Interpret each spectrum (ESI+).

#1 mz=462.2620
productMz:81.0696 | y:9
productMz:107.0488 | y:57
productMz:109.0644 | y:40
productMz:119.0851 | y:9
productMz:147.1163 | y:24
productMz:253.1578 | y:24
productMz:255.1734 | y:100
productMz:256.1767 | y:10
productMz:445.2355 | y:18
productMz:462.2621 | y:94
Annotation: The ion is C29H36NO4+. (p = 1.00). RT = 7.2 min.
Annotated peaks: 81.0696 C6H9+ | 107.0488 C7H7O+ | 109.0644 C7H9O+ | 119.0851 C9H11+ | 253.1578 C18H21O+ | 255.1734 C18H23O+ | 445.2355 C29H33O4+ (NH3 lost) | 462.2621 C29H36NO4+ precursor

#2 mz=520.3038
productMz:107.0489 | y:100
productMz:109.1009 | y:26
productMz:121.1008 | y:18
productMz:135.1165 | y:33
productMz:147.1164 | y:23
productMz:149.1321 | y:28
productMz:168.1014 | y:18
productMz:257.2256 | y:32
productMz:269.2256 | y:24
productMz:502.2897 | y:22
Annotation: C32H42NO5+; most likely C32H41NO5 as [M+H]+. No structure assigned. (p = 0.96). RT = 7.4 min.
Annotated peaks: 107.0489 C7H7O+ | 109.1009 C8H13+ | 135.1165 C10H15+ | 149.1321 C11H17+ | 168.1014 C9H14NO2+ | 257.2256 C19H29+ | 269.2256 C20H29+

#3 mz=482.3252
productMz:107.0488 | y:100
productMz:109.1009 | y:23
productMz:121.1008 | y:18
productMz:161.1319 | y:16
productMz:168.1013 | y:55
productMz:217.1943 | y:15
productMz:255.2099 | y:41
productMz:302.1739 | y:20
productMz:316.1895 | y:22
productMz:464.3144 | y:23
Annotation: C30H44NO4+; most likely C30H43NO4 as [M+H]+. No structure assigned. (p = 0.80). RT = 7.0 min.
Annotated peaks: 107.0488 C7H7O+ | 109.1009 C8H13+ | 161.1319 C12H17+ | 168.1013 C9H14NO2+ | 217.1943 C16H25+ | 255.2099 C19H27+ | 302.1739 C18H24NO3+ | 316.1895 C19H26NO3+ | 464.3144 C30H42NO3+ (H2O lost)

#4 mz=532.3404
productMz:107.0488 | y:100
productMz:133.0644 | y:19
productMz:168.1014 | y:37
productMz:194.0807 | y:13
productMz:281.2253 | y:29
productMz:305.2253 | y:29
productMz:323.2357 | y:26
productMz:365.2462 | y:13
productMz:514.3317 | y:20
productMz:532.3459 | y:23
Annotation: Precursor ion composition C34H46NO4+; no structure assigned. RT = 6.9 min.
Annotated peaks: 107.0488 C7H7O+ | 133.0644 C9H9O+ | 168.1014 C9H14NO2+ | 194.0807 C10H12NO3+ | 281.2253 C21H29+ | 305.2253 C23H29+ | 323.2357 C23H31O+ | 365.2462 C25H33O2+ | 514.3317 C34H44NO3+ (H2O lost) | 532.3459 C34H46NO4+ precursor

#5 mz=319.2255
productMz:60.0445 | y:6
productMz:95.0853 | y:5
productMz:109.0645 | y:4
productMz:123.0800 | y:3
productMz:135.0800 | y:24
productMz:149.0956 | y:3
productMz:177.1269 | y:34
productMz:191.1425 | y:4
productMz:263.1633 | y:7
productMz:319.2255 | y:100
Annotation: The ion is C20H31O3+. (p = 1.00). RT = 7.1 min.
Annotated peaks: 95.0853 C7H11+ | 109.0645 C7H9O+ | 123.0800 C8H11O+ | 135.0800 C9H11O+ | 149.0956 C10H13O+ | 177.1269 C12H17O+ | 191.1425 C13H19O+ | 263.1633 C16H23O3+ (C4H8 lost) | 319.2255 C20H31O3+ precursor

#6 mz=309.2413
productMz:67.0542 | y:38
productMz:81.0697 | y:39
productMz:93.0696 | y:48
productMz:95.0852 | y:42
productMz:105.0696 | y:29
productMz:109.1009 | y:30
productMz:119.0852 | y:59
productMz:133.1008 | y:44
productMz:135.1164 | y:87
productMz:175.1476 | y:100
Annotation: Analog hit: 14-(hydroxymethyl)-5,9-dimethyltetracyclo[11.2.1.0,.0,]hexadecan-5-ol | CC1(O)CCCC2(C)C1CCC13CC(CO)C(CCC12)C3 | [M+H]+ | delta +15.9949 | +O. That gives C19H32O3 ([M+H]+). The scaffold is a hypothesis. RT = 7.3 min.
Annotated peaks: 67.0542 C5H7+ | 81.0697 C6H9+ | 93.0696 C7H9+ | 95.0852 C7H11+ | 105.0696 C8H9+ | 109.1009 C8H13+ | 119.0852 C9H11+ | 135.1164 C10H15+

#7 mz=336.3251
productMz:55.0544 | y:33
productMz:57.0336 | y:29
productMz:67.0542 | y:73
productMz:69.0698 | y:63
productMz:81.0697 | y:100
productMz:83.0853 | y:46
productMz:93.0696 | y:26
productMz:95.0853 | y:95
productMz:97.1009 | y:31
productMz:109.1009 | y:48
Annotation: The ion is C22H42NO+. (p = 0.99). RT = 7.5 min.
Annotated peaks: 55.0544 C4H7+ | 57.0336 C3H5O+ | 67.0542 C5H7+ | 69.0698 C5H9+ | 81.0697 C6H9+ | 83.0853 C6H11+ | 93.0696 C7H9+ | 95.0853 C7H11+ | 97.1009 C7H13+ | 109.1009 C8H13+

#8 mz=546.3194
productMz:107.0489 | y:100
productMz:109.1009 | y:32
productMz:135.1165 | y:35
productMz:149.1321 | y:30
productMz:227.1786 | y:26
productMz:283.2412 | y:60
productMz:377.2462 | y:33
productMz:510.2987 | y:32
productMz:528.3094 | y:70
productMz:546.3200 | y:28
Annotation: The ion is C34H44NO5+. (p = 0.93). RT = 7.6 min.
Annotated peaks: 107.0489 C7H7O+ | 109.1009 C8H13+ | 135.1165 C10H15+ | 149.1321 C11H17+ | 227.1786 C17H23+ | 283.2412 C21H31+ | 377.2462 C26H33O2+ | 510.2987 C34H40NO3+ (2 H2O lost) | 528.3094 C34H42NO4+ (H2O lost) | 546.3200 C34H44NO5+ precursor

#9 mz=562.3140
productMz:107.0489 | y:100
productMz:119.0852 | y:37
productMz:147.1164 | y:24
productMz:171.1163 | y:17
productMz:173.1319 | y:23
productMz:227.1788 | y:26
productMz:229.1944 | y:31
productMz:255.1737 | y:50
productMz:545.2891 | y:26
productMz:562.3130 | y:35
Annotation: Tentative composition C34H44NO6+. (p = 0.60). RT = 7.2 min.
Annotated peaks: 107.0489 C7H7O+ | 119.0852 C9H11+ | 171.1163 C13H15+ | 173.1319 C13H17+ | 227.1788 C17H23+ | 229.1944 C17H25+ | 255.1737 C18H23O+ | 545.2891 C34H41O6+ (NH3 lost) | 562.3130 C34H44NO6+ precursor

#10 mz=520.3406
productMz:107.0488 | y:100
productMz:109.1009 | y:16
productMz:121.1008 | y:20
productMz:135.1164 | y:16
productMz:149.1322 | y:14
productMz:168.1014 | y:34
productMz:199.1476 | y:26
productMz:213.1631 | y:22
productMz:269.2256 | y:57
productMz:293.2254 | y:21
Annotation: Precursor ion composition C33H46NO4+; no structure assigned. RT = 7.5 min.
Annotated peaks: 107.0488 C7H7O+ | 109.1009 C8H13+ | 135.1164 C10H15+ | 149.1322 C11H17+ | 168.1014 C9H14NO2+ | 199.1476 C15H19+ | 213.1631 C16H21+ | 269.2256 C20H29+ | 293.2254 C22H29+

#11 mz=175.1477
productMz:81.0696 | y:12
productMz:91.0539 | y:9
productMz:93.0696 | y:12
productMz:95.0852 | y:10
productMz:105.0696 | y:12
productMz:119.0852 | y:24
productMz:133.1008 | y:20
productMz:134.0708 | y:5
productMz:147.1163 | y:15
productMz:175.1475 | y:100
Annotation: The ion is C13H19+. (p = 1.00). RT = 7.0 min.
Annotated peaks: 81.0696 C6H9+ (C7H10 lost) | 91.0539 C7H7+ (C6H12 lost) | 93.0696 C7H9+ (C6H10 lost) | 95.0852 C7H11+ (C6H8 lost) | 105.0696 C8H9+ (C5H10 lost) | 119.0852 C9H11+ (C4H8 lost) | 175.1475 C13H19+ precursor

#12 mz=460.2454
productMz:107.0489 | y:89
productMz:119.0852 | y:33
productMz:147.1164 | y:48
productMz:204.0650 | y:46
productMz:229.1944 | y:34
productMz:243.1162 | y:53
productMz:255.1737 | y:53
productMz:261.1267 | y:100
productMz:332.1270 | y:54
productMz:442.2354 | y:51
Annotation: The ion is C29H34NO4+. (p = 0.98). RT = 7.7 min.
Candidates for C29H33NO4 [M+H]+, with the chance of each: Xenoacremone G, C=CC1C=CC2C3CC(C)CC(C)C3C3Oc4ccc(cc4)CC4(O)C=C(C(=O)N4)C(=O)C1C23, p=0.12 | not listed, p=0.88
Annotated peaks: 107.0489 C7H7O+ | 119.0852 C9H11+ | 204.0650 C11H10NO3+ | 229.1944 C17H25+ | 243.1162 C19H15+ | 255.1737 C18H23O+ | 261.1267 C19H17O+ | 332.1270 C21H18NO3+ | 442.2354 C29H32NO3+ (H2O lost)

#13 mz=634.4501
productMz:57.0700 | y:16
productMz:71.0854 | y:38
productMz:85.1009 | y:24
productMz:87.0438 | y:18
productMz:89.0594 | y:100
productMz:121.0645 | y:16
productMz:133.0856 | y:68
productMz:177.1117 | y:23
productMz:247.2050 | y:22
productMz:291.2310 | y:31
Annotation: The ion is C33H64NO10+. (p = 1.00). RT = 7.1 min.
Annotated peaks: 57.0700 C4H9+ | 71.0854 C5H11+ | 85.1009 C6H13+ | 87.0438 C4H7O2+ | 89.0594 C4H9O2+ | 121.0645 C8H9O+ | 177.1117 C8H17O4+ | 247.2050 C17H27O+ | 291.2310 C19H31O2+

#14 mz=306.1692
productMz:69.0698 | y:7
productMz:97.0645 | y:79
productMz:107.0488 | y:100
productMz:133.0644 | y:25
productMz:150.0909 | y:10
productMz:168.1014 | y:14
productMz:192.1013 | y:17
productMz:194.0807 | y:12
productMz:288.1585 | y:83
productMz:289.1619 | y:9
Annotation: C17H24NO4+; most likely C17H23NO4 as [M+H]+. No structure assigned. (p = 0.94). RT = 7.7 min.
Annotated peaks: 69.0698 C5H9+ | 97.0645 C6H9O+ | 107.0488 C7H7O+ | 133.0644 C9H9O+ | 150.0909 C9H12NO+ | 168.1014 C9H14NO2+ | 192.1013 C11H14NO2+ | 194.0807 C10H12NO3+ | 288.1585 C17H22NO3+ (H2O lost)

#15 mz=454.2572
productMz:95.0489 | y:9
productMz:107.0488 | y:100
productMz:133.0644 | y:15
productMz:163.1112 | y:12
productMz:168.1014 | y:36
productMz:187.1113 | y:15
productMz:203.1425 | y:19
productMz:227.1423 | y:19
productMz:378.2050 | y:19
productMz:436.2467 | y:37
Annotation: The ion is C27H36NO5+. (p = 1.00). RT = 7.1 min.
Annotated peaks: 95.0489 C6H7O+ | 107.0488 C7H7O+ | 133.0644 C9H9O+ | 163.1112 C11H15O+ | 168.1014 C9H14NO2+ | 187.1113 C13H15O+ | 203.1425 C14H19O+ | 227.1423 C16H19O+ | 378.2050 C24H28NO3+ (C3H8O2 lost) | 436.2467 C27H34NO4+ (H2O lost)

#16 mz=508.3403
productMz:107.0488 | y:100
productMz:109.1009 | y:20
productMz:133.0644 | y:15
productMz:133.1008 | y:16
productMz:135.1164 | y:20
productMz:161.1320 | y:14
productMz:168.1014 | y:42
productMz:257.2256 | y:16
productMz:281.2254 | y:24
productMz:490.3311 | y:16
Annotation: Tentative composition C32H46NO4+. (p = 0.82). RT = 7.0 min.
Annotated peaks: 107.0488 C7H7O+ | 109.1009 C8H13+ | 133.0644 C9H9O+ | 135.1164 C10H15+ | 161.1320 C12H17+ | 168.1014 C9H14NO2+ | 257.2256 C19H29+ | 281.2254 C21H29+ | 490.3311 C32H44NO3+ (H2O lost)

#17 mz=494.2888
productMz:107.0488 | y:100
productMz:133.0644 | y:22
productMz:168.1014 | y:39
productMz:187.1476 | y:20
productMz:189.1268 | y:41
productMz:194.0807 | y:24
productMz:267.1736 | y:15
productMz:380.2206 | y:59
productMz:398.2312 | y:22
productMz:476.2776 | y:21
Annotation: The ion is C30H40NO5+. (p = 0.99). RT = 6.9 min.
Annotated peaks: 107.0488 C7H7O+ | 133.0644 C9H9O+ | 168.1014 C9H14NO2+ | 187.1476 C14H19+ | 189.1268 C13H17O+ | 194.0807 C10H12NO3+ | 267.1736 C19H23O+ | 380.2206 C24H30NO3+ | 398.2312 C24H32NO4+ (C6H8O lost) | 476.2776 C30H38NO4+ (H2O lost)

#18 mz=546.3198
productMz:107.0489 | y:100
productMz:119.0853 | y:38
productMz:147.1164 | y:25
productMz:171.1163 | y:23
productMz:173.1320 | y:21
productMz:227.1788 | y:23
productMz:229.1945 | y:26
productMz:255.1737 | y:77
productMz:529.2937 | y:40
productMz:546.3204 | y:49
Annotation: The ion is C34H44NO5+. (p = 0.99). RT = 6.9 min.
Annotated peaks: 107.0489 C7H7O+ | 119.0853 C9H11+ | 171.1163 C13H15+ | 173.1320 C13H17+ | 227.1788 C17H23+ | 229.1945 C17H25+ | 255.1737 C18H23O+ | 529.2937 C34H41O5+ (NH3 lost) | 546.3204 C34H44NO5+ precursor

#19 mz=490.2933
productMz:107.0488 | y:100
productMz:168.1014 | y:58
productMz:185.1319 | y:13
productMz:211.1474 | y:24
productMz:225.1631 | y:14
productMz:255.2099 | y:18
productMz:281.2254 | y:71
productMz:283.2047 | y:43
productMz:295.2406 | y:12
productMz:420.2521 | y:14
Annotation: C31H40NO4+; most likely C31H39NO4 as [M+H]+. No structure assigned. (p = 0.93). RT = 7.5 min.
Candidates for C31H39NO4 [M+H]+, with the chance of each: Pyrrocidine B, C=CC1C=C(C)C2C3C(Oc4ccc(cc4)CC4(O)CC(C(=O)N4)C(=O)C13)C1C(C)CC(C)CC21C, p=0.47 | not listed, p=0.53
Annotated peaks: 107.0488 C7H7O+ | 168.1014 C9H14NO2+ | 185.1319 C14H17+ | 211.1474 C16H19+ | 225.1631 C17H21+ | 255.2099 C19H27+ | 281.2254 C21H29+ | 283.2047 C20H27O+ | 295.2406 C22H31+ | 420.2521 C27H34NO3+ (C4H6O lost)

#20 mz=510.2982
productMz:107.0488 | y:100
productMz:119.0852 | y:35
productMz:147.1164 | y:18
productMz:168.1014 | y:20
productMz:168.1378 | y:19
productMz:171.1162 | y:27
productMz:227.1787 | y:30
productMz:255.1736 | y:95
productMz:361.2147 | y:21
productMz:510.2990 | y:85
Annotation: The ion is C34H40NO3+. Another ion of the same compound would help confirm this. (p = 0.94). RT = 6.9 min.
Annotated peaks: 107.0488 C7H7O+ | 119.0852 C9H11+ | 168.1014 C9H14NO2+ | 168.1378 C10H18NO+ | 171.1162 C13H15+ | 227.1787 C17H23+ | 255.1736 C18H23O+ | 361.2147 C25H29O2+ | 510.2990 C34H40NO3+ precursor

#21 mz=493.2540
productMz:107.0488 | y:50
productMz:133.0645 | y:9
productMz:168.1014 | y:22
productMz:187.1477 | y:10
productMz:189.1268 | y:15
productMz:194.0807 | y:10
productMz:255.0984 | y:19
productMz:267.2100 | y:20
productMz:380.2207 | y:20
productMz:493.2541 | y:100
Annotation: The ion is C28H38NaO6+. Another ion of the same compound would help confirm this. (p = 0.93). RT = 7.0 min.
Annotated peaks: 107.0488 C7H7O+ | 133.0645 C9H9O+ | 187.1477 C14H19+ | 189.1268 C13H17O+ | 255.0984 C14H16NaO3+ | 267.2100 C20H27+ | 493.2541 C28H38NaO6+ precursor

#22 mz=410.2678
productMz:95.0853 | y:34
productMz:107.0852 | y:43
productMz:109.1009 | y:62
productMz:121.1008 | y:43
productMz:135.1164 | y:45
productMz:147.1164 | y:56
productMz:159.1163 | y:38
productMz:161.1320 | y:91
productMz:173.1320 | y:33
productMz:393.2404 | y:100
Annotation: Tentative composition C26H36NO3+. (p = 0.63). RT = 6.9 min.
Annotated peaks: 95.0853 C7H11+ | 107.0852 C8H11+ | 109.1009 C8H13+ | 135.1164 C10H15+ | 159.1163 C12H15+ | 161.1320 C12H17+ | 173.1320 C13H17+ | 393.2404 C26H33O3+ (NH3 lost)

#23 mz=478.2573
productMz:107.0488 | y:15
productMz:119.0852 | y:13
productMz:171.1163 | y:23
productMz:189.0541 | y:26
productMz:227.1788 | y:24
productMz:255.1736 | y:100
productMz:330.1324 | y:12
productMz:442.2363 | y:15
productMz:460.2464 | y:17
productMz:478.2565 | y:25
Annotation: The ion is C29H36NO5+. (p = 0.99). RT = 7.4 min.
Annotated peaks: 107.0488 C7H7O+ | 119.0852 C9H11+ | 171.1163 C13H15+ | 189.0541 C11H9O3+ | 227.1788 C17H23+ | 255.1736 C18H23O+ | 330.1324 C18H20NO5+ | 442.2363 C29H32NO3+ (2 H2O lost) | 460.2464 C29H34NO4+ (H2O lost) | 478.2565 C29H36NO5+ precursor

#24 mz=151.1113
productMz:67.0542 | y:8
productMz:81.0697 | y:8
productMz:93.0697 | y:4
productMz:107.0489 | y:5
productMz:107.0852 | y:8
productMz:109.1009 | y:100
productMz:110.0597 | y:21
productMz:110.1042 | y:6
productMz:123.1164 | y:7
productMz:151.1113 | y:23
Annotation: The ion is C10H15O+. (p = 1.00). RT = 6.9 min.
Annotated peaks: 67.0542 C5H7+ (C5H8O lost) | 81.0697 C6H9+ (C4H6O lost) | 93.0697 C7H9+ (C3H6O lost) | 107.0489 C7H7O+ (C3H8 lost) | 107.0852 C8H11+ (C2H4O lost) | 109.1009 C8H13+ (C2H2O lost) | 123.1164 C9H15+ (CO lost) | 151.1113 C10H15O+ precursor

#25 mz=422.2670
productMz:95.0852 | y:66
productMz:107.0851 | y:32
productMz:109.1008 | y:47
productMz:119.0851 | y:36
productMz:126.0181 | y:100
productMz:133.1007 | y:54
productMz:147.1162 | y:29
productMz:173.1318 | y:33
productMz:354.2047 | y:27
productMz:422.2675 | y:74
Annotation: The ion is C27H36NO3+. (p = 0.95). RT = 7.5 min.
Annotated peaks: 95.0852 C7H11+ | 107.0851 C8H11+ | 109.1008 C8H13+ | 119.0851 C9H11+ | 126.0181 C5H4NO3+ | 173.1318 C13H17+ | 354.2047 C22H28NO3+ (C5H8 lost) | 422.2675 C27H36NO3+ precursor

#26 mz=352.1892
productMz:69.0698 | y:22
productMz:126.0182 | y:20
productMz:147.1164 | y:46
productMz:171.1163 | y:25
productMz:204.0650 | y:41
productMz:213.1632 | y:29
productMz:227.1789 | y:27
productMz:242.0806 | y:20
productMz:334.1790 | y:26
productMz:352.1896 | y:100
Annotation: Tentative composition C22H26NO3+. (p = 0.81). RT = 7.8 min.
Annotated peaks: 69.0698 C5H9+ | 126.0182 C5H4NO3+ | 171.1163 C13H15+ | 204.0650 C11H10NO3+ | 213.1632 C16H21+ | 227.1789 C17H23+ | 242.0806 C14H12NO3+ | 334.1790 C22H24NO2+ (H2O lost) | 352.1896 C22H26NO3+ precursor

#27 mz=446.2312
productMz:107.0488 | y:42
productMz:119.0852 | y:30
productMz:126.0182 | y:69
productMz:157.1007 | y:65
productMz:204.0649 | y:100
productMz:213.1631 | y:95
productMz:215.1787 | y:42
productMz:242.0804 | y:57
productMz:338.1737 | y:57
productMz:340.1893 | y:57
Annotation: C28H32NO4+; most likely C28H31NO4 as [M+H]+. No structure assigned. (p = 0.85). RT = 7.5 min.
Candidates for C28H31NO4 [M+H]+, with the chance of each: Hirsutellone A, C=CC1C=CC2C3CC(C)CCC3C3Oc4ccc(cc4)CC4C(=O)NC(=O)C4C(=O)C1C23, p=0.23 | C=CC1C=CC2C3CC(C)CCC3C3Oc4ccc(cc4)CC4(O)C=C(C(=O)N4)C(=O)C1C23, p=0.09 | not listed, p=0.68
Annotated peaks: 107.0488 C7H7O+ | 119.0852 C9H11+ | 126.0182 C5H4NO3+ | 157.1007 C12H13+ | 204.0649 C11H10NO3+ | 213.1631 C16H21+ | 215.1787 C16H23+ | 242.0804 C14H12NO3+ | 338.1737 C21H24NO3+ | 340.1893 C21H26NO3+

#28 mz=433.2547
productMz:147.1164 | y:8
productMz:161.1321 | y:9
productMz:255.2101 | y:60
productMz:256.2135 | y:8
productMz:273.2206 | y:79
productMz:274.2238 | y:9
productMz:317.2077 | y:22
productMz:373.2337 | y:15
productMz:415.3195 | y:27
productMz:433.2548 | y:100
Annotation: C23H38NaO6+; most likely C23H38O6 as [M+Na]+. No structure assigned. (p = 0.93). RT = 7.0 min.
Annotated peaks: 161.1321 C12H17+ | 255.2101 C19H27+ | 273.2206 C19H29O+ | 317.2077 C18H30NaO3+ | 373.2337 C21H34NaO4+ (C2H4O2 lost) | 433.2548 C23H38NaO6+ precursor

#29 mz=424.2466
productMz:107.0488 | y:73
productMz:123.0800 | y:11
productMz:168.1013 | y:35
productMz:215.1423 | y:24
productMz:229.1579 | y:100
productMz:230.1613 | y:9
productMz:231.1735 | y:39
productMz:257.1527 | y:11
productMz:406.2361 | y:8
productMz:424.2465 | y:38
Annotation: The ion is C26H34NO4+. (p = 0.99). RT = 7.7 min.
Annotated peaks: 107.0488 C7H7O+ | 123.0800 C8H11O+ | 168.1013 C9H14NO2+ | 215.1423 C15H19O+ | 229.1579 C16H21O+ | 231.1735 C16H23O+ | 257.1527 C17H21O2+ | 406.2361 C26H32NO3+ (H2O lost) | 424.2465 C26H34NO4+ precursor

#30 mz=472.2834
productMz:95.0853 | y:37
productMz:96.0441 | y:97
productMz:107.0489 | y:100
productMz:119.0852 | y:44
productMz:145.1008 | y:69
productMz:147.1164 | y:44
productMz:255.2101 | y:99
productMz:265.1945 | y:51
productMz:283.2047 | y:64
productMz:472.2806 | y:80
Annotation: Level 4: C31H37NO3 | [M+H]+. RT = 7.3 min.
Annotated peaks: 95.0853 C7H11+ | 96.0441 C5H6NO+ | 107.0489 C7H7O+ | 119.0852 C9H11+ | 145.1008 C11H13+ | 255.2101 C19H27+ | 265.1945 C20H25+ | 283.2047 C20H27O+ | 472.2806 C31H38NO3+ precursor

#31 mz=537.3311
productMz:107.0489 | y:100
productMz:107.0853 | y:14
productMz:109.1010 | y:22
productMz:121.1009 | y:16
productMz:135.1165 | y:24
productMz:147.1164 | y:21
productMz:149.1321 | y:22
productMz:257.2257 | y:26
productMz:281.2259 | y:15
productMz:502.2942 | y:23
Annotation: The ion is C32H45N2O5+. Another ion of the same compound would help confirm this. (p = 0.92). RT = 7.5 min.
Annotated peaks: 107.0489 C7H7O+ | 107.0853 C8H11+ | 109.1010 C8H13+ | 135.1165 C10H15+ | 149.1321 C11H17+ | 257.2257 C19H29+ | 281.2259 C21H29+ | 502.2942 C32H40NO4+ (H2O + NH3 lost)

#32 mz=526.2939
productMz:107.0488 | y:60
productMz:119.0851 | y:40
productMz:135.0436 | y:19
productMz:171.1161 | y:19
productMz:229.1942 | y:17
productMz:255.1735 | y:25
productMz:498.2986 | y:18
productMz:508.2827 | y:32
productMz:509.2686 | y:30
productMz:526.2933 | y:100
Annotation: The ion is C34H40NO4+. (p = 0.97). RT = 7.3 min.
Annotated peaks: 107.0488 C7H7O+ | 119.0851 C9H11+ | 135.0436 C8H7O2+ | 171.1161 C13H15+ | 229.1942 C17H25+ | 255.1735 C18H23O+ | 498.2986 C33H40NO3+ (CO lost) | 508.2827 C34H38NO3+ (H2O lost) | 509.2686 C34H37O4+ (NH3 lost) | 526.2933 C34H40NO4+ precursor

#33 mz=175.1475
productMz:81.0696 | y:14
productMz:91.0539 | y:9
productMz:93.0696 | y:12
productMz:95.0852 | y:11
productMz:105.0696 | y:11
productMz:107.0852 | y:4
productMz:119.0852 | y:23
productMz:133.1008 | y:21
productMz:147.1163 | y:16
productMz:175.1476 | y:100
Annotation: The ion is C13H19+. (p = 1.00). RT = 7.3 min.
Annotated peaks: 81.0696 C6H9+ (C7H10 lost) | 91.0539 C7H7+ (C6H12 lost) | 93.0696 C7H9+ (C6H10 lost) | 95.0852 C7H11+ (C6H8 lost) | 105.0696 C8H9+ (C5H10 lost) | 107.0852 C8H11+ (C5H8 lost) | 119.0852 C9H11+ (C4H8 lost) | 175.1476 C13H19+ precursor

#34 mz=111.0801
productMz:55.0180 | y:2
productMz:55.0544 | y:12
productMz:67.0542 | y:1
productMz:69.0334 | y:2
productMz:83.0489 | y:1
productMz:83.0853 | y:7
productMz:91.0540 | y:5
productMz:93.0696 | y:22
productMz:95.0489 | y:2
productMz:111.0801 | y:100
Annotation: The ion is C7H11O+. (p = 1.00). RT = 6.9 min.
Annotated peaks: 55.0180 C3H3O+ (C4H8 lost) | 55.0544 C4H7+ (C3H4O lost) | 67.0542 C5H7+ (C2H4O lost) | 69.0334 C4H5O+ (C3H6 lost) | 83.0489 C5H7O+ (C2H4 lost) | 83.0853 C6H11+ (CO lost) | 93.0696 C7H9+ (H2O lost) | 95.0489 C6H7O+ (CH4 lost) | 111.0801 C7H11O+ precursor

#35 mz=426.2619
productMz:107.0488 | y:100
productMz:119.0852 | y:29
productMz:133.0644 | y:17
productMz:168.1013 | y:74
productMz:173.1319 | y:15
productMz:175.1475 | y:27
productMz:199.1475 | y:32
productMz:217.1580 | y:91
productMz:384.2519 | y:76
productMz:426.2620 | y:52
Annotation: The ion is C26H36NO4+. (p = 0.99). RT = 7.7 min.
Annotated peaks: 107.0488 C7H7O+ | 119.0852 C9H11+ | 133.0644 C9H9O+ | 168.1013 C9H14NO2+ | 173.1319 C13H17+ | 175.1475 C13H19+ | 199.1475 C15H19+ | 217.1580 C15H21O+ | 384.2519 C24H34NO3+ (C2H2O lost) | 426.2620 C26H36NO4+ precursor

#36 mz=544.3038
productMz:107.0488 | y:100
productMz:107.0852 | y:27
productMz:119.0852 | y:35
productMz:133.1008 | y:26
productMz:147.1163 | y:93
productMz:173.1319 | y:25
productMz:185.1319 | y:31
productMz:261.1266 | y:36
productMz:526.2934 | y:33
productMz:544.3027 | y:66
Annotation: C34H42NO5+; most likely C34H41NO5 as [M+H]+. No structure assigned. (p = 0.96). RT = 7.1 min.
Annotated peaks: 107.0488 C7H7O+ | 107.0852 C8H11+ | 119.0852 C9H11+ | 173.1319 C13H17+ | 185.1319 C14H17+ | 261.1266 C19H17O+ | 526.2934 C34H40NO4+ (H2O lost) | 544.3027 C34H42NO5+ precursor

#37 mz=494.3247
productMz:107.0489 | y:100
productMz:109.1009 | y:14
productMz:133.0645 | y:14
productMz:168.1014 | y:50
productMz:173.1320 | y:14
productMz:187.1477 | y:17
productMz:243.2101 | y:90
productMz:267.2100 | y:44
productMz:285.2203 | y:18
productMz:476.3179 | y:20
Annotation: Tentative composition C31H44NO4+. (p = 0.79). RT = 7.2 min.
Annotated peaks: 107.0489 C7H7O+ | 109.1009 C8H13+ | 133.0645 C9H9O+ | 168.1014 C9H14NO2+ | 173.1320 C13H17+ | 187.1477 C14H19+ | 243.2101 C18H27+ | 267.2100 C20H27+ | 285.2203 C20H29O+

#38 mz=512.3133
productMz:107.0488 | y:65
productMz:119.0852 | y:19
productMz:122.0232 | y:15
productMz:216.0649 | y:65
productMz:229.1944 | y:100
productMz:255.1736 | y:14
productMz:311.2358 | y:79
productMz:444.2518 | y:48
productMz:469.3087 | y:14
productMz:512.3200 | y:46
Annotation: C34H42NO3+; most likely C34H41NO3 as [M+H]+. No structure assigned. (p = 0.94). RT = 7.4 min.
Candidates for C34H41NO3 [M+H]+, with the chance of each: CC1=CC2(C)C(=C(C)C3C4CC(C)CC(C)C4C4Oc5ccc(cc5)CC5C=C(C(=O)C2C43)C(O)=N5)C1C (in silico), p=0.06 | C=CC(C)=CC1(C)C=C(C)C2C3CC(C)CC(C)C3C3Oc4ccc(cc4)CC4C=C(C(=O)N4)C(=O)C1C32 (in silico), p=0.04 | not listed, p=0.90
Annotated peaks: 107.0488 C7H7O+ | 119.0852 C9H11+ | 122.0232 C6H4NO2+ | 216.0649 C12H10NO3+ | 229.1944 C17H25+ | 255.1736 C18H23O+ | 311.2358 C22H31O+ | 444.2518 C29H34NO3+ (C5H8 lost) | 469.3087 C33H41O2+ (HNCO lost) | 512.3200 C34H42NO3+ precursor

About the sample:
Organism: Alternaria
Mass spectrometer: Q Exactive
Extract: ethyl acetate
Method: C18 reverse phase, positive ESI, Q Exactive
Material: fungal culture extract
Time: 3 weeks
Title: Chemical and Genetic Fungal Diversity
Tags: LCMS, ALTERNARIA
